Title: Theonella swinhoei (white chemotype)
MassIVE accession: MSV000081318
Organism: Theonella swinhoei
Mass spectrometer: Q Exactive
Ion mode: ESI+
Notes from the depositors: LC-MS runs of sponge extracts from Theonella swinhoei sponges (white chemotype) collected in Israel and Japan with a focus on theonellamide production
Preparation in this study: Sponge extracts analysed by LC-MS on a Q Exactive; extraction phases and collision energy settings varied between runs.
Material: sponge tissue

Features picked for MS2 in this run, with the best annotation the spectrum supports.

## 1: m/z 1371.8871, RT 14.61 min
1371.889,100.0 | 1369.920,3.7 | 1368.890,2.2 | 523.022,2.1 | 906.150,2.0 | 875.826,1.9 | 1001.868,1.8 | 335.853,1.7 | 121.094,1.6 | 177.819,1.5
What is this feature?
Unassigned.

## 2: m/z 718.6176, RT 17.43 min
71.086,100.0 "C5H11+" | 85.102,95.8 "C6H13+" | 57.071,90.4 "C4H9+" | 551.540,87.2 "C36H71O3+ (C5H13NO5 lost)" | 97.029,85.3 "C5H5O2+" | 95.086,77.3 "C7H11+" | 83.086,70.4 "C6H11+" | 115.039,70.4 "C5H7O3+" | 371.278,63.9 | 109.102,54.6 "C8H13+" |
445.316,54.5 | 97.102,49.1 "C7H13+" | 123.117,48.2 "C9H15+" | 81.070,47.6 "C6H9+" | 552.543,42.4 | 69.070,38.5 "C5H9+" | 89.060,29.4 | 111.117,25.8 "C8H15+" | 57.034,25.7 "C3H5O+" | 189.076,24.9 "C8H13O5+" |
133.086,24.7 | 59.050,13.3 "C3H7O+" | 137.132,13.0 | 69.034,12.6 "C4H5O+" | 184.073,11.6 "C9H12O4+•" | 73.029,11.5 "C3H5O2+" | 446.316,10.7 | 577.515,10.4 | 125.133,10.4 "C9H17+" | 221.226,10.0 |
372.283,9.8 | 87.045,9.8 "C4H7O2+" | 121.101,9.4 "C9H13+" | 151.148,9.3 "C11H19+" | 183.138,9.1 "C11H19O2+" | 654.426,8.5
Annotation?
Likely formula C41H80O8 ([M+NH4]+, ion C41H84NO8+).

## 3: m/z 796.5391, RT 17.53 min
89.060,100.0 "C4H9O2+" | 133.086,62.4 "C6H13O3+" | 277.216,38.1 | 87.045,29.8 "C4H7O2+" | 57.071,24.3 "C4H9+" | 233.190,21.6 | 177.112,16.7 "C8H17O4+" | 131.071,10.8 "C6H11O3+" | 165.091,9.9 "C10H13O2+" | 121.065,9.7 "C8H9O+" |
278.220,9.6 | 147.080,7.2 "C10H11O+" | 134.089,6.1
What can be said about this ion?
Likely formula C40H74O14 ([M+NH4]+, ion C40H78NO14+). Class: Benzene and substituted derivatives.
Possible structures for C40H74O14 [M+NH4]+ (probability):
- 0.48 Triton X-100.13, CC(C)(C)CC(C)(C)c1ccc(OCCOCCOCCOCCOCCOCCOCCOCCOCCOCCOCCOCCOCCO)cc1
- 0.15 CCCCCCCCc1ccc(OCCOCCOCCOCCOCCOCCOCCOCCOCCOCCOCCOCCOCCO)cc1
- 0.37 none of these

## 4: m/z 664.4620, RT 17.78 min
89.060,100.0 "C4H9O2+" | 133.086,93.3 "C6H13O3+" | 277.216,47.7 | 177.112,25.3 "C8H17O4+" | 57.071,24.6 "C4H9+" | 87.045,23.7 "C4H7O2+" | 233.190,23.6 "C16H25O+" | 165.091,17.4 "C10H13O2+" | 73.029,16.7 "C3H5O2+" | 121.065,12.6 "C8H9O+" |
278.220,12.2 | 131.071,9.4 "C6H11O3+" | 622.496,8.3 | 59.050,7.1 "C3H7O+" | 184.073,6.9 | 118.087,6.5 | 147.080,6.2 | 134.089,5.9 | 495.264,5.1 | 191.107,5.0 "C12H15O2+" |
321.242,4.8
Annotation?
Likely formula C34H62O11 ([M+NH4]+, ion C34H66NO11+).
Possible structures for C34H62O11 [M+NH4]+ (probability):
- 0.48 Oxtoxynol-10, CC(C)(C)CC(C)(C)c1ccc(OCCOCCOCCOCCOCCOCCOCCOCCOCCOCCO)cc1
- 0.10 CCCCCCCCc1ccc(OCCOCCOCCOCCOCCOCCOCCOCCOCCOCCO)cc1
- 0.42 none of these

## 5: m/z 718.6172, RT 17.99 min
428.388,100.0 | 71.086,68.0 "C5H11+" | 57.071,54.4 "C4H9+" | 85.102,47.4 "C6H13+" | 97.029,45.1 "C5H5O2+" | 551.540,43.0 "C36H71O3+ (C5H13NO5 lost)" | 95.086,41.7 "C7H11+" | 83.086,39.7 "C6H11+" | 109.102,37.1 "C8H13+" | 429.392,36.9 |
81.070,32.5 "C6H9+" | 445.315,31.1 | 97.101,29.5 "C7H13+" | 123.117,27.6 "C9H15+" | 371.278,27.0 | 115.039,25.6 "C5H7O3+" | 89.060,22.0 | 92.113,21.2 | 69.071,20.0 "C5H9+" | 171.065,18.4 "C8H11O4+" |
552.542,18.3 | 189.076,17.2 "C8H13O5+" | 399.362,17.0 | 111.117,16.8 "C8H15+" | 57.034,15.3 "C3H5O+" | 221.227,13.6 "C16H29+" | 137.132,13.5 "C10H17+" | 99.117,11.9 "C7H15+" | 73.029,11.8 "C3H5O2+" | 153.054,7.3 "C8H9O3+" |
125.133,7.0 "C9H17+" | 69.034,7.0 "C4H5O+" | 133.086,6.9 | 372.282,6.9 | 446.316,6.5 | 139.148,6.4
Annotation?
Likely formula C41H80O8 ([M+NH4]+, ion C41H84NO8+).

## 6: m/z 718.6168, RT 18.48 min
71.086,100.0 "C5H11+" | 85.102,88.2 "C6H13+" | 551.540,83.6 "C36H71O3+ (C5H13NO5 lost)" | 57.071,79.2 "C4H9+" | 97.029,73.6 "C5H5O2+" | 109.102,56.5 "C8H13+" | 95.086,55.6 "C7H11+" | 445.315,53.0 | 83.086,49.0 "C6H11+" | 371.280,45.1 "C21H39O5+" |
81.070,39.2 "C6H9+" | 97.102,39.0 "C7H13+" | 115.039,37.0 "C5H7O3+" | 123.117,35.9 "C9H15+" | 171.065,35.3 | 69.071,31.8 "C5H9+" | 111.117,30.0 "C8H15+" | 552.541,28.4 | 189.075,26.6 | 57.034,24.5 "C3H5O+" |
137.133,21.2 "C10H17+" | 125.133,20.6 "C9H17+" | 89.060,11.5 | 99.117,11.4 "C7H15+" | 153.055,10.9 "C8H9O3+" | 69.034,10.3 "C4H5O+" | 221.227,10.2 "C16H29+" | 87.044,9.4 "C4H7O2+" | 446.319,8.6 | 139.148,8.6 "C10H19+" |
165.164,8.6 "C12H21+" | 73.029,8.3 "C3H5O2+" | 113.133,7.9 "C8H17+" | 427.305,7.7 | 133.087,7.3 | 151.148,7.2 "C11H19+"
What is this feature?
Likely formula C41H80O8 ([M+NH4]+, ion C41H84NO8+).

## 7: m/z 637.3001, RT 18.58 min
186.124,100.0 "C8H16N3O2+" | 559.271,48.3 | 619.291,33.2 "C35H41F2N4O2S+ (H2O lost)" | 637.304,33.0 "precursor" | 453.409,26.3 | 114.066,23.4 "C4H8N3O+" | 560.272,21.5 | 620.295,10.9 | 454.411,8.9 | 587.263,8.5 |
187.126,5.8 | 588.264,4.2
Which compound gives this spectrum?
Ion C35H43F2N4O3S+; neutral C35H42F2N4O3S, RDBE 16; structure open.

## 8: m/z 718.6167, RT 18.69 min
71.086,100.0 "C5H11+" | 57.071,97.0 "C4H9+" | 85.102,93.7 "C6H13+" | 551.539,87.7 | 97.029,81.1 "C5H5O2+" | 371.278,58.4 | 95.086,57.4 "C7H11+" | 445.317,54.2 | 97.101,49.6 "C7H13+" | 83.086,48.5 "C6H11+" |
109.102,45.8 "C8H13+" | 115.039,43.5 "C5H7O3+" | 552.543,40.0 | 81.070,39.6 "C6H9+" | 123.117,34.8 "C9H15+" | 189.076,31.6 "C8H13O5+" | 171.065,26.8 | 69.034,26.7 "C4H5O+" | 69.071,26.4 "C5H9+" | 137.133,26.3 "C10H17+" |
57.034,24.9 "C3H5O+" | 111.117,24.7 "C8H15+" | 133.086,21.1 | 87.045,20.5 "C4H7O2+" | 446.321,19.2 | 125.133,12.0 "C9H17+" | 153.055,11.6 "C8H9O3+" | 89.060,10.7 | 92.104,10.7 | 221.227,9.8 "C16H29+" |
239.238,9.8 "C16H31O+" | 99.117,9.8 "C7H15+" | 133.050,8.5 "C5H9O4+" | 313.273,7.5 | 427.305,7.5 | 116.043,7.4
What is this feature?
Likely formula C41H80O8 ([M+NH4]+, ion C41H84NO8+).

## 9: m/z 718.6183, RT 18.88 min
71.086,100.0 "C5H11+" | 551.538,73.2 | 85.102,72.0 "C6H13+" | 57.071,72.0 "C4H9+" | 97.029,71.7 "C5H5O2+" | 83.086,59.1 "C6H11+" | 445.315,54.8 | 95.086,53.1 "C7H11+" | 371.279,52.5 | 109.102,47.1 "C8H13+" |
552.546,43.5 | 115.039,42.3 "C5H7O3+" | 81.071,38.9 "C6H9+" | 97.102,35.5 "C7H13+" | 171.066,28.9 "C8H11O4+" | 189.076,27.9 "C8H13O5+" | 69.071,27.3 "C5H9+" | 137.132,27.2 "C10H17+" | 111.117,25.9 "C8H15+" | 57.034,23.3 "C3H5O+" |
123.117,22.2 "C9H15+" | 151.148,18.7 "C11H19+" | 69.034,18.3 "C4H5O+" | 125.133,18.3 "C9H17+" | 221.226,17.3 "C16H29+" | 99.117,16.3 "C7H15+" | 446.318,16.3 | 442.402,15.4 | 372.283,15.3 | 239.236,15.2 |
153.055,8.1 "C8H9O3+" | 73.029,7.7 "C3H5O2+" | 69.045,7.0 | 133.086,6.9 | 133.050,6.7 "C5H9O4+" | 153.127,6.6 "C10H17O+"
Which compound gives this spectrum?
Likely formula C41H80O8 ([M+NH4]+, ion C41H84NO8+).

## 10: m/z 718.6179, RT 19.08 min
71.086,100.0 "C5H11+" | 57.071,91.7 "C4H9+" | 551.539,87.3 | 85.102,85.7 "C6H13+" | 83.086,63.2 "C6H11+" | 97.029,62.3 "C5H5O2+" | 445.317,52.0 | 371.280,47.2 "C21H39O5+" | 115.039,44.5 "C5H7O3+" | 97.102,43.0 "C7H13+" |
109.101,39.2 "C8H13+" | 81.071,38.9 "C6H9+" | 123.117,37.5 "C9H15+" | 552.544,34.6 | 95.086,34.5 "C7H11+" | 57.034,34.1 "C3H5O+" | 171.065,29.2 "C8H11O4+" | 137.132,24.1 "C10H17+" | 69.071,22.1 "C5H9+" | 99.117,19.8 "C7H15+" |
111.117,19.2 "C8H15+" | 221.227,19.0 "C16H29+" | 125.132,17.7 "C9H17+" | 69.034,16.8 "C4H5O+" | 153.054,16.7 "C8H9O3+" | 151.148,15.7 "C11H19+" | 92.114,11.3 | 87.045,10.4 "C4H7O2+" | 73.029,10.0 "C3H5O2+" | 189.076,10.0 "C8H13O5+" |
446.319,9.5 | 89.060,9.4 | 372.283,8.5 | 241.158,8.2 | 67.055,6.7 "C5H7+" | 133.050,6.3 "C5H9O4+"
Annotation?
Likely formula C41H80O8 ([M+NH4]+, ion C41H84NO8+).

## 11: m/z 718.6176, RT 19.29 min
71.086,100.0 "C5H11+" | 85.102,82.2 "C6H13+" | 551.540,79.3 "C36H71O3+ (C5H13NO5 lost)" | 57.071,78.9 "C4H9+" | 97.029,56.3 "C5H5O2+" | 83.086,51.0 "C6H11+" | 95.086,50.8 "C7H11+" | 109.102,50.2 "C8H13+" | 115.039,49.0 "C5H7O3+" | 445.317,47.1 |
97.102,43.9 "C7H13+" | 123.117,37.1 "C9H15+" | 81.070,34.1 "C6H9+" | 552.544,33.5 | 371.279,32.9 | 69.071,31.4 "C5H9+" | 171.065,28.9 "C8H11O4+" | 111.117,24.6 "C8H15+" | 57.034,24.5 "C3H5O+" | 92.105,21.9 |
125.133,21.2 "C9H17+" | 137.132,19.9 "C10H17+" | 189.075,19.9 | 73.029,18.0 "C3H5O2+" | 69.034,16.7 "C4H5O+" | 372.283,16.3 | 99.117,15.0 "C7H15+" | 446.319,9.6 | 133.050,9.0 "C5H9O4+" | 239.238,8.2 "C16H31O+" |
221.227,7.8 "C16H29+" | 153.055,7.7 "C8H9O3+" | 69.046,7.2 | 113.133,7.0 "C8H17+" | 89.060,6.2 | 151.148,5.8 "C11H19+"
Identity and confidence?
Likely formula C41H80O8 ([M+NH4]+, ion C41H84NO8+).

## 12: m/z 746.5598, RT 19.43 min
89.060,100.0 "C4H9O2+" | 133.086,75.1 "C6H13O3+" | 71.086,34.2 "C5H11+" | 57.071,26.0 "C4H9+" | 177.112,21.8 "C8H17O4+" | 85.102,21.2 "C6H13+" | 87.045,13.1 "C4H7O2+" | 117.091,10.8 "C6H13O2+" | 73.066,7.0 "C4H9O+"
Identity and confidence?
Likely formula C37H76O13 ([M+NH4]+, ion C37H80NO13+). Class: Organooxygen compounds.
Possible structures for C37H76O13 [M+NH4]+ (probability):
- 0.30 CCCCCCCCCCCCCOCCOCCOCCOCCOCCOCCOCCOCCOCCOCCOCCOCCO
- 0.06 CC(C)CCCCCCCCCCOCCOCCOCCOCCOCCOCCOCCOCCOCCOCCOCCOCCO
- 0.64 none of these

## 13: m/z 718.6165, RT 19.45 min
71.086,100.0 "C5H11+" | 85.102,86.4 "C6H13+" | 551.539,85.1 | 57.071,79.1 "C4H9+" | 97.029,76.8 "C5H5O2+" | 95.086,71.3 "C7H11+" | 83.086,57.2 "C6H11+" | 109.102,56.5 "C8H13+" | 445.314,54.3 | 371.279,51.4 "C21H39O5+" |
115.039,43.6 "C5H7O3+" | 97.101,41.4 "C7H13+" | 552.538,36.2 "C35H70NO3+ (C6H14O5 lost)" | 81.070,35.8 "C6H9+" | 123.117,35.2 "C9H15+" | 69.071,29.6 "C5H9+" | 189.075,28.6 | 57.034,27.2 "C3H5O+" | 171.065,26.2 "C8H11O4+" | 137.132,24.0 "C10H17+" |
92.106,22.7 | 69.034,21.0 "C4H5O+" | 221.227,20.6 "C16H29+" | 125.133,12.0 "C9H17+" | 99.117,11.9 "C7H15+" | 372.282,11.6 | 111.117,11.4 "C8H15+" | 153.055,11.4 "C8H9O3+" | 87.045,9.9 "C4H7O2+" | 73.029,9.4 "C3H5O2+" |
151.148,8.1 "C11H19+" | 446.315,8.0 | 165.164,7.4 "C12H21+" | 86.105,7.1 | 241.158,6.9 | 133.049,6.8
What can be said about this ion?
Composition C41H84NO8+; not identified further.

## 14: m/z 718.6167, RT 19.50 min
71.086,100.0 "C5H11+" | 551.540,83.0 "C36H71O3+ (C5H13NO5 lost)" | 57.071,79.9 "C4H9+" | 97.029,62.4 "C5H5O2+" | 85.102,60.5 "C6H13+" | 95.086,58.1 "C7H11+" | 445.316,54.3 | 109.101,53.6 "C8H13+" | 371.278,48.5 | 83.086,45.7 "C6H11+" |
97.101,40.0 "C7H13+" | 115.039,39.2 "C5H7O3+" | 123.117,37.4 "C9H15+" | 111.117,33.5 "C8H15+" | 69.071,32.0 "C5H9+" | 171.065,31.0 "C8H11O4+" | 552.541,30.9 | 81.071,30.0 "C6H9+" | 137.132,25.6 "C10H17+" | 189.075,24.7 |
57.034,23.3 "C3H5O+" | 92.113,22.4 | 446.319,20.2 | 125.132,18.3 "C9H17+" | 221.226,17.3 | 69.034,17.2 "C4H5O+" | 99.117,16.5 "C7H15+" | 87.045,16.1 "C4H7O2+" | 153.054,16.0 | 151.148,9.7 |
89.060,7.2 | 239.236,7.2 | 69.045,7.1 | 133.086,6.6 | 73.029,6.6 "C3H5O2+" | 153.127,6.6 "C10H17O+"
Annotation?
Likely formula C41H80O8 ([M+NH4]+, ion C41H84NO8+).

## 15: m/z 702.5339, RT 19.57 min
89.060,100.0 "C4H9O2+" | 133.086,75.4 "C6H13O3+" | 71.086,68.1 "C5H11+" | 57.071,47.1 "C4H9+" | 85.102,39.2 "C6H13+" | 177.112,25.1 "C8H17O4+" | 97.029,21.0 "C5H5O2+" | 537.524,19.5 | 97.102,16.3 "C7H13+" | 87.045,16.3 "C4H7O2+" |
95.086,14.7 "C7H11+" | 431.300,14.6 | 111.117,14.6 "C8H15+" | 69.071,14.5 "C5H9+" | 109.101,14.2 "C8H13+" | 83.086,13.5 "C6H11+" | 115.039,12.6 "C5H7O3+" | 81.070,12.4 "C6H9+" | 357.264,12.0 "C20H37O5+" | 117.091,10.0 "C6H13O2+" |
113.132,9.0 "C8H17+" | 125.132,8.6 "C9H17+" | 171.065,8.5 "C8H11O4+" | 99.117,8.2 "C7H15+" | 69.034,7.8 "C4H5O+" | 538.525,7.8 | 123.117,7.7 "C9H15+" | 189.075,7.6 | 137.133,7.0 "C10H17+" | 134.089,6.3 |
73.065,6.3 "C4H9O+" | 151.148,6.1 "C11H19+" | 59.050,5.7 "C3H7O+" | 57.034,5.3 "C3H5O+" | 73.029,5.2 "C3H5O2+" | 127.148,5.1 "C9H19+"
What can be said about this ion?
Likely formula C35H72O12 ([M+NH4]+, ion C35H76NO12+). Class: Organooxygen compounds.
Possible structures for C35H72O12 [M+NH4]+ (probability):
- 0.30 CCCCCCCCCCCCCOCCOCCOCCOCCOCCOCCOCCOCCOCCOCCOCCO
- 0.08 CC(C)CCCCCCCCCCOCCOCCOCCOCCOCCOCCOCCOCCOCCOCCOCCO
- 0.62 none of these

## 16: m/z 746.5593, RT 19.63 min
89.060,100.0 "C4H9O2+" | 133.086,68.9 "C6H13O3+" | 71.086,37.8 "C5H11+" | 177.112,24.2 "C8H17O4+" | 57.071,23.7 "C4H9+" | 85.102,17.7 "C6H13+" | 92.106,11.9 | 117.091,11.1 "C6H13O2+" | 87.045,9.6 "C4H7O2+" | 259.169,8.6 "C17H23O2+" |
73.066,6.9 "C4H9O+"
Annotation?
Likely formula C37H76O13 ([M+NH4]+, ion C37H80NO13+).
Possible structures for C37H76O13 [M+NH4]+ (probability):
- 0.30 CCCCCCCCCCCCCOCCOCCOCCOCCOCCOCCOCCOCCOCCOCCOCCOCCO
- 0.06 CC(C)CCCCCCCCCCOCCOCCOCCOCCOCCOCCOCCOCCOCCOCCOCCOCCO
- 0.64 none of these

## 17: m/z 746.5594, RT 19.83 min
89.060,100.0 "C4H9O2+" | 133.086,72.9 "C6H13O3+" | 71.086,37.3 "C5H11+" | 85.102,30.9 "C6H13+" | 57.071,19.1 "C4H9+" | 92.113,16.0 | 177.113,12.3 "C8H17O4+" | 87.045,6.2 "C4H7O2+" | 117.091,6.1 "C6H13O2+" | 113.133,4.5 "C8H17+" |
134.089,4.3
What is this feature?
Likely formula C37H76O13 ([M+NH4]+, ion C37H80NO13+).
Possible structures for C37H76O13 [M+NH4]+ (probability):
- 0.30 CCCCCCCCCCCCCOCCOCCOCCOCCOCCOCCOCCOCCOCCOCCOCCOCCO
- 0.06 CC(C)CCCCCCCCCCOCCOCCOCCOCCOCCOCCOCCOCCOCCOCCOCCOCCO
- 0.64 none of these

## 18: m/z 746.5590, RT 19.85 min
89.060,100.0 "C4H9O2+" | 133.086,62.7 "C6H13O3+" | 71.086,27.6 "C5H11+" | 85.102,24.6 "C6H13+" | 57.071,19.9 "C4H9+" | 177.112,16.5 "C8H17O4+" | 99.117,5.6 "C7H15+" | 117.091,4.8 "C6H13O2+" | 87.045,4.4 "C4H7O2+" | 213.131,4.3 |
351.903,4.3
Best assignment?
Likely formula C37H76O13 ([M+NH4]+, ion C37H80NO13+). Class: Organooxygen compounds.
Possible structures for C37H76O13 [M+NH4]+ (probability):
- 0.30 CCCCCCCCCCCCCOCCOCCOCCOCCOCCOCCOCCOCCOCCOCCOCCOCCO
- 0.06 CC(C)CCCCCCCCCCOCCOCCOCCOCCOCCOCCOCCOCCOCCOCCOCCOCCO
- 0.64 none of these
